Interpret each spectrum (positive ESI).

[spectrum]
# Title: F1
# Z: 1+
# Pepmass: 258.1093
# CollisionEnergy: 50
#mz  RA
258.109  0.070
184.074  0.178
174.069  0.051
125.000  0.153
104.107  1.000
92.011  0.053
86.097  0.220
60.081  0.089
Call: Level 2: Glycero-3-phosphocholine | C8H21NO6P | [M]+ | C[N+](C)(C)CCOP(=O)(O)OCC(O)CO Regioisomers cannot be ruled out by MS2. Compound class: Lipids and lipid-like molecules > Glycerophospholipids. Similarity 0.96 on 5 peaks. It comes off at 586 s.
Peak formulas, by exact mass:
60.081: C3H10N+
86.097: C5H12N+
104.107: C5H14NO+
125.000: C2H6O4P+
258.109: C8H21NO6P+ (precursor)

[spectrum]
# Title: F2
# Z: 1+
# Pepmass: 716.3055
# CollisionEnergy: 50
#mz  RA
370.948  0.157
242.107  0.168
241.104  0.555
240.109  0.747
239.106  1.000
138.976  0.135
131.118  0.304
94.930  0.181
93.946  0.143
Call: Unknown. It comes off at 578 s.

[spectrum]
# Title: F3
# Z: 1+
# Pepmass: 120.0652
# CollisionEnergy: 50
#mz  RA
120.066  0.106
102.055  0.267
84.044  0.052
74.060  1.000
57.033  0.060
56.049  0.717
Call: C4H10NO3+; most likely C4H9NO3 as [M+H]+. No structure assigned. Likely class: Carboxylic acids and derivatives. Confidence 1.00. It comes off at 554 s.
Ranked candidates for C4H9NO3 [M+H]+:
threonine, CC(O)C(N)C(=O)O, p=0.16
not listed, p=0.84
Peak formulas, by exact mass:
56.049: C3H6N+ (CH2O2 + H2O lost)
57.033: C3H5O+ (CH5NO2 lost)
74.060: C3H8NO+ (CH2O2 lost)
84.044: C4H6NO+ (2 H2O lost)
102.055: C4H8NO2+ (H2O lost)
120.066: C4H10NO3+ (precursor)

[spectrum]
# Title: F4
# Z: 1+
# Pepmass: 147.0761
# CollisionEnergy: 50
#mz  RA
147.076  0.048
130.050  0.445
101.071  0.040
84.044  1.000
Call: [M+H]+, C5H10N2O3, N=C(O)CCC(N)C(=O)O, Glutamine [level 2] A positional isomer or stereoisomer could give the same spectrum. Class: Organic acids and derivatives > Carboxylic acids and derivatives. It comes off at 599 s.
Peak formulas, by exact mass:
84.044: C4H6NO+ (CH5NO2 lost)
101.071: C4H9N2O+ (CH2O2 lost)
130.050: C5H8NO3+ (NH3 lost)
147.076: C5H11N2O3+ (precursor)

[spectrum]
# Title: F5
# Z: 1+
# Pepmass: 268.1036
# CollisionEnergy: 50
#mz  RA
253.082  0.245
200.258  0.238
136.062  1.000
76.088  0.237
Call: Ion formula C10H14N5O4+; adduct and structure open. Confidence 0.93. It comes off at 557 s.
Ranked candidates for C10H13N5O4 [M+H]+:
2-(hydroxymethyl)-5-(2-imino-1H-purin-9-yl)oxolane-3,4-diol, N=c1nc2c(c[nH]1)ncn2C1OC(CO)C(O)C1O, p=0.15
Adenosine, Nc1ncnc2c1ncn2C1OC(CO)C(O)C1O, p=0.06
2-(6-aminopurin-9-yl)oxane-3,4,5-triol, Nc1ncnc2c1ncn2C1OCC(O)C(O)C1O, p=0.04
not listed, p=0.75
Peak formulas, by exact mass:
136.062: C5H6N5+

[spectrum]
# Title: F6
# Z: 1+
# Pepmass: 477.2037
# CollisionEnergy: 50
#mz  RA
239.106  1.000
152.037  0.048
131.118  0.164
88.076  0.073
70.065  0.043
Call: Ion formula C16H37N4O8S2+; adduct and structure open. Likely class: Diazinanes. Confidence 0.99. It comes off at 585 s.
Peak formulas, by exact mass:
70.065: C4H8N+
88.076: C4H10NO+
131.118: C6H15N2O+
152.037: C4H10NO3S+

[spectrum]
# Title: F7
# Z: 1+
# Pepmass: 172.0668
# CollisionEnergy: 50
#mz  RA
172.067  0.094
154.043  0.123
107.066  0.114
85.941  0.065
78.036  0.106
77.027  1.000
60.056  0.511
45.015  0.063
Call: Not annotated. It comes off at 575 s.

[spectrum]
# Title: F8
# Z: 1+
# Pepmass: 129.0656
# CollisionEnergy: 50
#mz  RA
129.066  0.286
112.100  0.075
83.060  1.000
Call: C5H9N2O2+; most likely C5H8N2O2 as [M+H]+. No structure assigned. Likely class: Carboxylic acids and derivatives. Confidence 0.96. It comes off at 553 s.
Ranked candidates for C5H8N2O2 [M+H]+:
3-methyl-4,5-dihydro-1H-pyrazole-5-carboxylic acid, CC1=NNC(C(=O)O)C1, p=0.10
2-Amino-4-cyanobutanoic acid, N#CCCC(N)C(=O)O, p=0.06
2-methyl-4,5-dihydro-1H-imidazole-5-carboxylic acid, CC1=NCC(C(=O)O)N1, p=0.05
1,4,5,6-tetrahydropyridazine-6-carboxylic acid, O=C(O)C1CCC=NN1, p=0.04
not listed, p=0.75
Peak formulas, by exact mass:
83.060: C4H7N2+ (CH2O2 lost)
129.066: C5H9N2O2+ (precursor)

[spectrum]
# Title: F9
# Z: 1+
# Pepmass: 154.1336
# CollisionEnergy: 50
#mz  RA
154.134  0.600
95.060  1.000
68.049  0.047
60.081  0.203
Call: Ion formula C8H16N3+; adduct and structure open. May be an in-source fragment. Confidence 1.00. It comes off at 596 s.
Peak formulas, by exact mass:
60.081: C3H10N+ (C5H6N2 lost)
68.049: C4H6N+ (C4H10N2 lost)
95.060: C5H7N2+ (C3H9N lost)
154.134: C8H16N3+ (precursor)

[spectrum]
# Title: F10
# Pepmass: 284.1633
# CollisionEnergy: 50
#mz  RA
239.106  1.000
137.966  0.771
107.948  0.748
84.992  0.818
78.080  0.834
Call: Not annotated. It comes off at 598 s.

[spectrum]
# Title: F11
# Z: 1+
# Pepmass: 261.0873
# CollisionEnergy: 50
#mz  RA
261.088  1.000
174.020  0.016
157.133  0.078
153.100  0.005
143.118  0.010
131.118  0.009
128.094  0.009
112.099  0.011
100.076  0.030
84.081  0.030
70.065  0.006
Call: [M+Na]+ of C8H18N2O4S: 4-(2-Hydroxyethyl)-1-piperazineethanesulfonic acid, O=S(=O)(O)CCN1CCN(CCO)CC1. Likely class: Diazinanes. Confidence 0.98. It comes off at 586 s.
Ranked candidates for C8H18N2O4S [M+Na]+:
4-(2-Hydroxyethyl)-1-piperazineethanesulfonic acid, O=S(=O)(O)CCN1CCN(CCO)CC1, p=0.98
not listed, p=0.02
Peak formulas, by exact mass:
70.065: C4H8N+
84.081: C5H10N+
100.076: C5H10NO+
131.118: C6H15N2O+ (*N1CCN(CCO)CC1)
143.118: C7H15N2O+ (*CN1CCN(CCO)CC1)
153.100: C6H14N2NaO+
157.133: C8H17N2O+ (*CCN1CCN(CCO)CC1)
174.020: C4H9NNaO3S+ (C4H9NO lost)
261.088: C8H18N2NaO4S+ (precursor)

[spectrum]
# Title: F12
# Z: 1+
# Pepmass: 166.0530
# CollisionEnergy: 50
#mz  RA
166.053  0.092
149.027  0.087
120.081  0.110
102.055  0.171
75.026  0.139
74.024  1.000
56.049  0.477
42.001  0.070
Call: Putatively Methionine sulfoxide (C5H11NO3S, [M+H]+): OC(=O)C(N)CCS(C)=O Regioisomers cannot be ruled out by MS2. Class: Organic acids and derivatives / Carboxylic acids and derivatives. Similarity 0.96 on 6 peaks. It comes off at 574 s.
Peak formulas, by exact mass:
56.049: C3H6N+
74.024: C2H4NO2+ (C3H8OS lost)
102.055: C4H8NO2+ (*CCC(N)C(=O)O)
149.027: C5H9O3S+ (NH3 lost)
166.053: C5H12NO3S+ (precursor)

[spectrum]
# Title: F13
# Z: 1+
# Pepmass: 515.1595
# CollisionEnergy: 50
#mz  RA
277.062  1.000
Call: Ion formula C16H36KN4O8S2+; adduct and structure open. Another ion of the same compound would help confirm this. Confidence 0.98. It comes off at 583 s.

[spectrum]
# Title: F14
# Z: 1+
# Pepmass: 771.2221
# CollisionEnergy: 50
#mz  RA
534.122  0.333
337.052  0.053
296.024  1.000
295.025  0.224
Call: Unassigned. It comes off at 581 s.

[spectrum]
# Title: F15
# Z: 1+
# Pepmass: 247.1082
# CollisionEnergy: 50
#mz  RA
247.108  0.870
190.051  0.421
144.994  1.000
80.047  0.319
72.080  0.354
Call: Ion formula C8H20N2NaO3S+; adduct and structure open. Likely class: Organic sulfonic acids and derivatives. Another ion of the same compound would help confirm this. Confidence 0.98. It comes off at 591 s.
Peak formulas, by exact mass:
72.080: C4H10N+
80.047: C3H7NNa+
144.994: C3H6NaO3S+
190.051: C5H13NNaO3S+ (C3H7N lost)
247.108: C8H20N2NaO3S+ (precursor)

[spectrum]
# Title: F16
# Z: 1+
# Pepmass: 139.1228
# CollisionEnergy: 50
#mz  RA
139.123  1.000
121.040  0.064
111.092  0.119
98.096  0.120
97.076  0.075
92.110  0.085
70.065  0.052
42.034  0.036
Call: Ion formula C8H15N2+; adduct and structure open. Confidence 1.00. It comes off at 569 s.
Peak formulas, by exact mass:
42.034: C2H4N+ (C6H11N lost)
70.065: C4H8N+ (C4H7N lost)
97.076: C5H9N2+ (C3H6 lost)
98.096: C6H12N+ (C2H3N lost)
111.092: C6H11N2+ (C2H4 lost)
139.123: C8H15N2+ (precursor)

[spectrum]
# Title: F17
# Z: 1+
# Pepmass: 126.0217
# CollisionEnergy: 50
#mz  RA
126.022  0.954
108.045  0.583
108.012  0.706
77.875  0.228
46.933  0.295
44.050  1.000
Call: [M+H]+ of C2H7NO3S: Taurine, NCCS(=O)(=O)O. Likely class: Organic sulfonic acids and derivatives. Confidence 0.94. It comes off at 554 s.
Ranked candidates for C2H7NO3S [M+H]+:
Taurine, NCCS(=O)(=O)O, p=0.94
not listed, p=0.06
Peak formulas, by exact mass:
44.050: C2H6N+ (H2O3S lost)
108.012: C2H6NO2S+ (H2O lost)
126.022: C2H8NO3S+ (precursor)

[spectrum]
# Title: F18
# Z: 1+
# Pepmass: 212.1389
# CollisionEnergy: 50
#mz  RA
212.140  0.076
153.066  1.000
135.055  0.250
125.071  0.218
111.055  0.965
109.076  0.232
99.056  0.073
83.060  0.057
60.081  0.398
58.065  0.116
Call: Ion formula C10H18N3O2+; adduct and structure open. Confidence 1.00. It comes off at 598 s.
Peak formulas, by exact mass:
58.065: C3H8N+
60.081: C3H10N+
83.060: C4H7N2+
99.056: C4H7N2O+
109.076: C6H9N2+
111.055: C5H7N2O+
125.071: C6H9N2O+ (C4H9NO lost)
135.055: C7H7N2O+ (C3H11NO lost)
153.066: C7H9N2O2+ (C3H9N lost)
212.140: C10H18N3O2+ (precursor)

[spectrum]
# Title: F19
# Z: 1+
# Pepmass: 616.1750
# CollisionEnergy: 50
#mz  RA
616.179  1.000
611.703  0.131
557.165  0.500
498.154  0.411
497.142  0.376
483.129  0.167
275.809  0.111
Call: Not annotated. It comes off at 598 s.

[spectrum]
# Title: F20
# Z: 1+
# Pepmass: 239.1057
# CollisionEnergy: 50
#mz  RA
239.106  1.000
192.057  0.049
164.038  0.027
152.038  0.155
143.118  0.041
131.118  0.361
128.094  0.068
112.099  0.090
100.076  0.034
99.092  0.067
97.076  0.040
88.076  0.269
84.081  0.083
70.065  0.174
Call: C8H18N2O4S, seen as [M+H]+. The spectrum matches 4-(2-Hydroxyethyl)-1-piperazineethanesulfonic acid, O=S(=O)([O-])CCN1CC[NH+](CCO)CC1 (MSI level 2). No standard was run, so an isomer is possible. (Organoheterocyclic compounds / Diazinanes). It comes off at 582 s.
Peak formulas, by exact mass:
70.065: C4H8N+
84.081: C5H10N+
88.076: C4H10NO+
97.076: C5H9N2+
99.092: C5H11N2+
100.076: C5H10NO+
131.118: C6H15N2O+
143.118: C7H15N2O+ (CH4O3S lost)
152.038: C4H10NO3S+ (C4H9NO lost)
164.038: C5H10NO3S+ (C3H9NO lost)
239.106: C8H19N2O4S+ (precursor)

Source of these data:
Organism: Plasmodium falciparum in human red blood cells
Mass spectrometer: Thermo Orbitrap Exploris 240
Sample metadata: strain: PfD7-GFP; dose: 41 µM; material: red blood cells; health: infected; time: 8 h; chromatography: HILIC; Atlantis Premier BEH Z-HILIC (100 x 2.1mm, 1.7um)
Project: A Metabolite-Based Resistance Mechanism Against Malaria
